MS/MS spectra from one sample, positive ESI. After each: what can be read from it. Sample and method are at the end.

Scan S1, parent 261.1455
strong (>30%): 84.044 [C4H6NO+] 86.097 [C5H12N+] 132.102 [C6H14NO2+]
medium (5-30%): 84.960 130.051 198.113 [C10H16NO3+ (loss of CH5NO2)] 237.909 244.118 [C11H18NO5+ (loss of NH3)] 261.148
weak (<5%): 87.100 142.051 205.125
-> C11H20N2O5, seen as [M+H]+. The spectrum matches gamma-Glutamylleucine, CC(C)CC(N=C(O)CCC(N)C(=O)O)C(=O)O (MSI level 2). Regioisomers cannot be ruled out by MS2. (Organic acids and derivatives > Carboxylic acids and derivatives). Observed at 67 s.

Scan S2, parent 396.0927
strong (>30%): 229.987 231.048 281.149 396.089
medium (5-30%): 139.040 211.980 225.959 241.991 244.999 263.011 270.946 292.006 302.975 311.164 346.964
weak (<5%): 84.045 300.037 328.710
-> Unassigned. Observed at 37 s.

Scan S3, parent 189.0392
strong (>30%): 139.003 157.013 [C6H5O5+ (loss of CH4O)]
medium (5-30%): 86.060 109.101 111.008 [C5H3O3+ (loss of C2H6O3)] 121.028 139.982 140.006 167.977 170.118 172.099
weak (<5%): 84.081 86.097 103.054 105.963 107.050 116.072 116.966 129.018 130.087 131.051 144.102 152.109 158.017 171.029
-> C7H9O6+; most likely C7H8O6 as [M+H]+. No structure assigned. Likely class: Carboxylic acids and derivatives. Observed at 30 s.
Candidates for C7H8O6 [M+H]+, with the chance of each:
  2-(methoxycarbonylmethyl)but-2-enedioic acid, COC(=O)CC(=CC(=O)O)C(=O)O 21%
  3-(methoxycarbonyl)pent-2-enedioic acid, COC(=O)C(=CC(=O)O)CC(=O)O 10%
  not listed 69%

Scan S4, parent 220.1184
strong (>30%): 90.055 [C3H8NO2+] 175.087 202.107 [C9H16NO4+ (loss of H2O)] 220.118 [C9H18NO5+ precursor]
medium (5-30%): 85.065 [C5H9O+] 98.024 [C4H4NO2+] 103.075 [C5H11O2+] 116.034 [C4H6NO3+] 124.076 [C7H10NO+ (loss of C2H8O4)] 130.065 [C9H8N+ (loss of H10O5)] 142.086 [C7H12NO2+ (loss of C2H6O3)] 157.076 158.060 184.097 [C9H14NO3+ (loss of 2 H2O)] 203.111
weak (<5%): 91.058 95.049 [C6H7O+] 119.049 132.044 [C8H6NO+ (loss of CH12O4)] 174.112 176.090 178.122 185.100 202.017
-> pantothenic acid, CC(C)(CO)C(O)C(=O)NCCC(=O)O; C9H17NO5, [M+H]+. No standard was run. Observed at 34 s.
Candidates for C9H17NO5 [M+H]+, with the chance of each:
  pantothenic acid, CC(C)(CO)C(O)C(=O)NCCC(=O)O 94%
  not listed 6%

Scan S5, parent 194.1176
strong (>30%): 135.044 [C8H7O2+ (loss of C3H9N)] 178.050 194.118 [C11H16NO2+ precursor]
medium (5-30%): 89.060 107.049 [C7H7O+ (loss of C4H9NO)] 136.048 150.055 [C8H8NO2+ (loss of C3H8)] 153.055 166.050 172.953
weak (<5%): 95.049 [C6H7O+ (loss of C5H9NO)] 109.959 110.060 [C6H8NO+ (loss of C5H8O)] 113.964 122.060 [C7H8NO+ (loss of C4H8O)] 123.045 125.061 131.976 136.076 [C8H10NO+ (loss of C3H6O)] 137.049 138.055 [C7H8NO2+ (loss of C4H8)] 139.065 140.071 [C7H10NO2+ (loss of C4H6)] 141.971 149.964 170.973 172.980 181.040
-> The ion is C11H16NO2+. Observed at 36 s.

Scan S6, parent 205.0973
strong (>30%): 146.060 [C9H8NO+ (loss of C2H5NO)] 188.070 [C11H10NO2+ (loss of NH3)]
medium (5-30%): 118.065 [C8H8N+ (loss of C3H5NO2)] 144.081 [C10H10N+ (loss of CH3NO2)] 147.063 159.092 [C10H11N2+ (loss of CH2O2)] 189.074
weak (<5%): 132.081 [C9H10N+ (loss of C2H3NO2)] 170.060 [C11H8NO+ (loss of H2O + NH3)]
-> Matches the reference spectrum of Tryptophan. Formula C11H12N2O2, ion [M+H]+, structure NC(Cc1c[nH]c2ccccc12)C(=O)O. Could also be O=C(O)CNCc1c[nH]c2ccccc12. (Organoheterocyclic compounds > Indoles and derivatives). Observed at 59 s.

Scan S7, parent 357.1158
strong (>30%): 195.063 [C8H12NaO4+] 357.115 [C14H22NaO9+ precursor]
medium (5-30%): 90.977 140.072 196.067 197.080 [C10H13O4+]
weak (<5%): 82.086 109.082 158.062 166.050
-> C14H22NaO9+; most likely C14H22O9 as [M+Na]+. No structure assigned. Observed at 49 s.

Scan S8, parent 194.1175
strong (>30%): 135.044 [C8H7O2+ (loss of C3H9N)] 194.117 [C11H16NO2+ precursor]
medium (5-30%): 136.048 150.055 [C8H8NO2+ (loss of C3H8)] 151.026 166.050 178.050
weak (<5%): 107.049 [C7H7O+ (loss of C4H9NO)] 109.959 113.964 122.060 139.063 140.071 [C7H10NO2+ (loss of C4H6)] 142.978 149.962 164.034 170.974 172.953 179.022
-> The ion is C11H16NO2+. Observed at 63 s.

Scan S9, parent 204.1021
strong (>30%): 146.060 [C9H8NO+ (loss of C3H6O)] 147.044 [C9H7O2+ (loss of C3H7N)] 188.071 [C11H10NO2+ (loss of CH4)] 204.102 [C12H14NO2+ precursor]
medium (5-30%): 118.065 [C8H8N+ (loss of C4H6O2)] 144.081 [C10H10N+ (loss of C2H4O2)] 148.047 159.092
weak (<5%): 132.081 170.060 [C11H8NO+ (loss of CH6O)] 189.074
-> The ion is C12H14NO2+. Observed at 68 s.

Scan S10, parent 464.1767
strong (>30%): 140.071 [C7H10NO2+] 164.070 [C9H10NO2+] 182.081 [C9H12NO3+] 284.112 [C13H18NO6+] 302.123 [C13H20NO7+]
medium (5-30%): 85.029 [C4H5O2+] 97.029 [C5H5O2+] 138.056 139.063 [C7H9NO2+•] 150.057 152.072 194.081 [C10H12NO3+] 206.084 248.095 266.106
weak (<5%): 123.045 127.040 [C6H7O3+] 141.075 145.050 166.088 176.072 285.118 303.130
-> C19H30NO12+; most likely C19H29NO12 as [M+H]+. No structure assigned. Observed at 56 s.

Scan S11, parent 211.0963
strong (>30%): 121.028 [C7H5O2+ (loss of C4H10O2)] 167.070 [C9H11O3+ (loss of C2H4O)] 181.086 [C10H13O3+ (loss of CH2O)]
medium (5-30%): 84.960 85.029 [C4H5O2+] 93.071 [C7H9+] 98.976 111.045 [C6H7O2+] 113.965 116.987 121.065 [C8H9O+ (loss of C3H6O3)] 139.039 [C7H7O3+ (loss of C4H8O)] 149.060 [C9H9O2+ (loss of C2H6O2)] 151.041 158.997 162.021 166.052 168.074 170.999 182.092 186.991 188.928 189.007 193.930 194.045 195.029 205.002 207.018
-> The ion is C11H15O4+. Observed at 30 s.

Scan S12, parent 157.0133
strong (>30%): 111.008 [C5H3O3+ (loss of CH2O2)] 139.002
medium (5-30%): 112.011 112.076 129.018 [C5H5O4+ (loss of CO)] 140.006 157.013 [C6H5O5+ precursor]
-> The ion is C6H5O5+. Observed at 39 s.

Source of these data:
Species: Zea mays with Bacillus subtilis
MS platform: Q-Exactive
Preparation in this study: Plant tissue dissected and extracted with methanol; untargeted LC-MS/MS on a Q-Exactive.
Material: corn plant tissue
Treatment: Bacillus subtilis inoculation
Extract: methanol
Study: Corn-Bacillus Interaction V
Repository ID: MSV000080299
